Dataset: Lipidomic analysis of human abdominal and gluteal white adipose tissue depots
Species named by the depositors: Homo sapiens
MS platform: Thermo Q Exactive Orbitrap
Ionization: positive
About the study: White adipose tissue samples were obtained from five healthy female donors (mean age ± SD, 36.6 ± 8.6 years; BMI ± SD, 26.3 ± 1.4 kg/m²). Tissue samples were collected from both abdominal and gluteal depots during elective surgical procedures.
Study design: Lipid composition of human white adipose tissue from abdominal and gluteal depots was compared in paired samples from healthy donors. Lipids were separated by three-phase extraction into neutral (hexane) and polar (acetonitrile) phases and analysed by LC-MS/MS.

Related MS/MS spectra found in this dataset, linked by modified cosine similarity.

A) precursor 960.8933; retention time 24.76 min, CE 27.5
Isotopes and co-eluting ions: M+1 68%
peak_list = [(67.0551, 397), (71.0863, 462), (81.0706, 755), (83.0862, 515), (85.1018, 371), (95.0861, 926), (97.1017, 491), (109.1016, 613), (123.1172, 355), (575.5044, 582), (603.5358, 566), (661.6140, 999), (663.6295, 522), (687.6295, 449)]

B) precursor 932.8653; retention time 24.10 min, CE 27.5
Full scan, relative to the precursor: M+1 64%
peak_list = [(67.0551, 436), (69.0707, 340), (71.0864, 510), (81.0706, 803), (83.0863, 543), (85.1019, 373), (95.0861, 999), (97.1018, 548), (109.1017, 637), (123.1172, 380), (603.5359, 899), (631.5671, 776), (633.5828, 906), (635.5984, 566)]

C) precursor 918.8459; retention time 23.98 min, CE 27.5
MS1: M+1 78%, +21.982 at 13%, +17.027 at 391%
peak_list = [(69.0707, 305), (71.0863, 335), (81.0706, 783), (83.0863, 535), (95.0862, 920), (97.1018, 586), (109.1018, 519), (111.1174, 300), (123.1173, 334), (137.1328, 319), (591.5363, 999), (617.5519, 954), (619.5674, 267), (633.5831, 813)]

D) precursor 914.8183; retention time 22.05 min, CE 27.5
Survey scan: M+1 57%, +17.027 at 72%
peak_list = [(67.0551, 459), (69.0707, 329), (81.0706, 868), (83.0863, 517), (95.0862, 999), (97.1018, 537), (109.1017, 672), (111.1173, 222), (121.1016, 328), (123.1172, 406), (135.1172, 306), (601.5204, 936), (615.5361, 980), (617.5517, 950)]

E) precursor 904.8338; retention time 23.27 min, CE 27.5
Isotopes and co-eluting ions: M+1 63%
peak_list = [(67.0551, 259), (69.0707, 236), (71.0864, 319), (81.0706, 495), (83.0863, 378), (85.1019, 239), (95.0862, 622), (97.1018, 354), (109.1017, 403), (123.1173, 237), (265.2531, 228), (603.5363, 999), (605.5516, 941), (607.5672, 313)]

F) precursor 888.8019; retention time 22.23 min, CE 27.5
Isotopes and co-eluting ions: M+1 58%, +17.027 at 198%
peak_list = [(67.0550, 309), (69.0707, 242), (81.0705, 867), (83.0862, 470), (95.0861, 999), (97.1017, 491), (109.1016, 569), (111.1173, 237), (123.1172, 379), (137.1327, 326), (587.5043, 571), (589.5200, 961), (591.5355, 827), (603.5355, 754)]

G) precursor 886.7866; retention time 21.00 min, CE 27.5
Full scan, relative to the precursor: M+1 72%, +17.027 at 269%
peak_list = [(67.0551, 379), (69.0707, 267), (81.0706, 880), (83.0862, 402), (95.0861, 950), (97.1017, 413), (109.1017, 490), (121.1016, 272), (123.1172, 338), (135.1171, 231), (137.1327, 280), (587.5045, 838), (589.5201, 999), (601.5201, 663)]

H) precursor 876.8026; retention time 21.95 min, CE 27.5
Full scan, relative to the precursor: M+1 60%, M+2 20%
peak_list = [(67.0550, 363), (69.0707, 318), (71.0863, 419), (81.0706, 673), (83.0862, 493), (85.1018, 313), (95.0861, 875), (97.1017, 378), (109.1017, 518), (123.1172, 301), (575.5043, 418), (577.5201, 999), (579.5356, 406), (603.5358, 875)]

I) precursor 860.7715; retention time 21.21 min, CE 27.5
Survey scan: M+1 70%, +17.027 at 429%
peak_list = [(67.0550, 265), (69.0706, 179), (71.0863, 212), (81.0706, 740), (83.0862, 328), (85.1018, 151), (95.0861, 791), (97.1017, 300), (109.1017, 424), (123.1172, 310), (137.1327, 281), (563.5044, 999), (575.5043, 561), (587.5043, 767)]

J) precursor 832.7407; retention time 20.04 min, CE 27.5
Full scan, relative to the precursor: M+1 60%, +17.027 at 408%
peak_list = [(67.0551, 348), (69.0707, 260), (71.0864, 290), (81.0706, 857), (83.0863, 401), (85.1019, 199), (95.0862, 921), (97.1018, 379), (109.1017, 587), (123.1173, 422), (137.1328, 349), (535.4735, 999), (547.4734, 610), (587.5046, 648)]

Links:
I = J +C2H4 (28.0308)
G = I +C2H2 (26.0151)
F = I +C2H4 (28.0305)
D = G +C2H4 (28.0317)
B = F +C3H8 (44.0634)
F = H +C (11.9993)
C = F +C2H6 (30.0439)
A = F +C5H12 (72.0914)
B = E +C2H4 (28.0315)

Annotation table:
I: triacylglycerol; TG 51:3; C54H98O6; [M+NH4]+. Sum composition; the individual chains are not resolved.
J: [M+NH4]+ of TG 49:3, C52H94O6 (rule-based lipid annotation).
G: Lipid: TG 53:4 (C56H100O6, [M+NH4]+).
F: Fragments: 591.5355 C38H71O4+, 589.5200 C38H69O4+, 95.0861 C7H11+, 81.0705 C6H9+. triacylglycerol; TG 53:3; C56H102O6; [M+NH4]+.
D: Fragment formulas: 617.5517 C40H73O4+, 615.5361 C40H71O4+, 95.0862 C7H11+. triacylglycerol; TG 55:4; C58H104O6; [M+NH4]+.
B: [M+NH4]+ of TG 56:2, C59H110O6 (rule-based lipid annotation).
H: Level 3: TG 52:2 | C55H102O6 | [M+NH4]+.
C: Best ion formula, uncertain: C58H112NO6+.
A: [M+NH4]+ of TG 58:2, C61H114O6 (rule-based lipid annotation).
E: triacylglycerol; TG 54:2; C57H106O6; [M+NH4]+.
